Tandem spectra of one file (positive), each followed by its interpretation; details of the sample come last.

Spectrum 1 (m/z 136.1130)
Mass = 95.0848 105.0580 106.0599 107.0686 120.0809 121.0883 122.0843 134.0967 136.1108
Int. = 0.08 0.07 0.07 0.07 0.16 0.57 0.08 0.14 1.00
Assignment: Ion formula C9H14N+; adduct and structure open. Elutes at 11.9 min.
Peaks: 95.0848 C7H11+ (loss of C2H3N); 120.0809 C8H10N+ (loss of CH4); 136.1108 C9H14N+ (precursor)

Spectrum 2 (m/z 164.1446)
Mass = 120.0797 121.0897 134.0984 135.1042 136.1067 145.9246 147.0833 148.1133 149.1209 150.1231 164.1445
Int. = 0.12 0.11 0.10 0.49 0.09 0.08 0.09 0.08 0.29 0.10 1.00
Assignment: Likely formula C11H17N ([M+H]+, ion C11H18N+). Elutes at 12.0 min.
Peaks: 120.0797 C8H10N+ (loss of C3H8); 148.1133 C10H14N+ (loss of CH4); 164.1445 C11H18N+ (precursor)

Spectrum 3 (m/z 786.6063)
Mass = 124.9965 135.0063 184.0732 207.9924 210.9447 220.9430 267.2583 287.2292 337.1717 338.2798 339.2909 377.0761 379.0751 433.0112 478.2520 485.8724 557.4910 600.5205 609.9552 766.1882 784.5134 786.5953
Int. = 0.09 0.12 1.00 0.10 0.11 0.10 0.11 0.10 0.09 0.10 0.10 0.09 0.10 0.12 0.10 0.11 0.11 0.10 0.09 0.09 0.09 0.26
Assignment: Lipid: PC 36:2 (C44H84NO8P, [M+H]+). Elutes at 11.3 min.
Peaks: 339.2909 C21H39O3+; 478.2520 C22H41NO8P+; 557.4910 C37H65O3+; 786.5953 C44H85NO8P+ (precursor)

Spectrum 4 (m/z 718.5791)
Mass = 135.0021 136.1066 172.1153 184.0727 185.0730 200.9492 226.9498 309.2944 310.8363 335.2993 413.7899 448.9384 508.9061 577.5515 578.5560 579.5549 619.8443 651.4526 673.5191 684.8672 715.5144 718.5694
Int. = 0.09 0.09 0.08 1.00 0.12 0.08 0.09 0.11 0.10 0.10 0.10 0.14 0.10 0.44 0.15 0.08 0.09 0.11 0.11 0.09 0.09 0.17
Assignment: Level 3: PC O-32:1 | C40H80NO7P | [M+H]+. Elutes at 12.5 min.
Peaks: 184.0727 C5H15NO4P+; 577.5515 C38H73O3+; 673.5191 C38H74O7P+ (loss of C2H7N); 718.5694 C40H81NO7P+ (precursor)

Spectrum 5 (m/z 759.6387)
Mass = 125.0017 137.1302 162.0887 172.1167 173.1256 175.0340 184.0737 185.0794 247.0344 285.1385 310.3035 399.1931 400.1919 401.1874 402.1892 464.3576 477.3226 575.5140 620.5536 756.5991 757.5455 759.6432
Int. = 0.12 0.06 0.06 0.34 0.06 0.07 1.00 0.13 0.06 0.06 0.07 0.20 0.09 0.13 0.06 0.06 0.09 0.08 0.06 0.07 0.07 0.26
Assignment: Level 3: SM 38:1;O2 | C43H87N2O6P | [M+H]+. Elutes at 12.6 min.
Peaks: 575.5140 C34H72O4P+; 759.6432 C43H88N2O6P+ (precursor)

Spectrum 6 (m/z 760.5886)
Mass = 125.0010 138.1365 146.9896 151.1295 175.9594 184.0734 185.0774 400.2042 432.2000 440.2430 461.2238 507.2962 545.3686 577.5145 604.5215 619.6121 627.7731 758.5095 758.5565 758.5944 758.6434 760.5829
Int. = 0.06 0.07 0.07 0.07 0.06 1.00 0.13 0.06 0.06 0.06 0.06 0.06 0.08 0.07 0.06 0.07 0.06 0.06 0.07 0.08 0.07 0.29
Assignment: Lipid: PC 34:1 (C42H82NO8P, [M+H]+). Elutes at 12.5 min.
Peaks: 125.0010 C2H6O4P+; 440.2430 C19H39NO8P+; 604.5215 C38H70NO4+; 760.5829 C42H83NO8P+ (precursor)

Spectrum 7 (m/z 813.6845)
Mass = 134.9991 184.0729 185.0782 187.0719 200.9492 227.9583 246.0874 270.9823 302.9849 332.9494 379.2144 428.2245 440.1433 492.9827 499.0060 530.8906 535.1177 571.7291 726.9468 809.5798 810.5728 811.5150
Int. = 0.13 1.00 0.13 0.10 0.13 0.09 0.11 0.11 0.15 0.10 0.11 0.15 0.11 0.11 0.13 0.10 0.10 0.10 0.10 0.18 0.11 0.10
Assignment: Lipid: SM 42:2;O2 (C47H93N2O6P, [M+H]+). Elutes at 10.8 min.
Peaks: 184.0729 C5H15NO4P+; 246.0874 C10H17NO4P+

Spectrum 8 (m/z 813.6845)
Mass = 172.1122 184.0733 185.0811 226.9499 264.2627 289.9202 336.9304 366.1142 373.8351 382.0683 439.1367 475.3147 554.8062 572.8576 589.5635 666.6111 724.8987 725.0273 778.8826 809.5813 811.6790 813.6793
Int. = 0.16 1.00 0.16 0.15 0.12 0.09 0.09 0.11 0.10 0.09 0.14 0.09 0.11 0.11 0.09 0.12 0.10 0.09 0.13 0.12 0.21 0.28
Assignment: Lipid: SM 42:2;O2 (C47H93N2O6P, [M+H]+). Sum composition; the individual chains are not resolved. Elutes at 11.4 min.
Peaks: 172.1122 C12H14N+; 475.3147 C25H48O6P+; 813.6793 C47H94N2O6P+ (precursor)

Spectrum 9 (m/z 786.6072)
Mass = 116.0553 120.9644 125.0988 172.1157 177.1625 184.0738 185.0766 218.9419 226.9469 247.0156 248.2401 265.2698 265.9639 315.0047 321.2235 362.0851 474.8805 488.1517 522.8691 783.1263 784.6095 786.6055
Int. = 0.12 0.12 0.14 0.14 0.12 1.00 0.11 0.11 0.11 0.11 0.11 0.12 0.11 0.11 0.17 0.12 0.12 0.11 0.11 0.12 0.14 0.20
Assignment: Level 3: PC 36:2 | C44H84NO8P | [M+H]+. Elutes at 10.9 min.
Peaks: 177.1625 C13H21+; 786.6055 C44H85NO8P+ (precursor)

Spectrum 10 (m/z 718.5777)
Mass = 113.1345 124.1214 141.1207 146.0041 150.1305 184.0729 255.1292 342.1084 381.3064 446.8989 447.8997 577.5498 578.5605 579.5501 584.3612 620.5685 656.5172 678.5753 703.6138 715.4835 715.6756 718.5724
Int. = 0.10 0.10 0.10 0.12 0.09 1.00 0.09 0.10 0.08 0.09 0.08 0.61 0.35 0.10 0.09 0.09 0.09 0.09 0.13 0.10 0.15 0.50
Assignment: [M+H]+ of PC O-32:1, C40H80NO7P (rule-based lipid annotation). Only the total of carbons and double bonds is known. Elutes at 13.0 min.
Peaks: 184.0729 C5H15NO4P+; 620.5685 C36H79NO4P+ (loss of C4H2O3); 718.5724 C40H81NO7P+ (precursor)

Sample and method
Organism or sample type: Streptococcus mutans
Acquired on: maXis
Preparation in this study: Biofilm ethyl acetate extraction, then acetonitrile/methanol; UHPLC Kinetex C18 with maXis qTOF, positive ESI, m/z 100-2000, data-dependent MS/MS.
This injection: material: biofilm extract
Project: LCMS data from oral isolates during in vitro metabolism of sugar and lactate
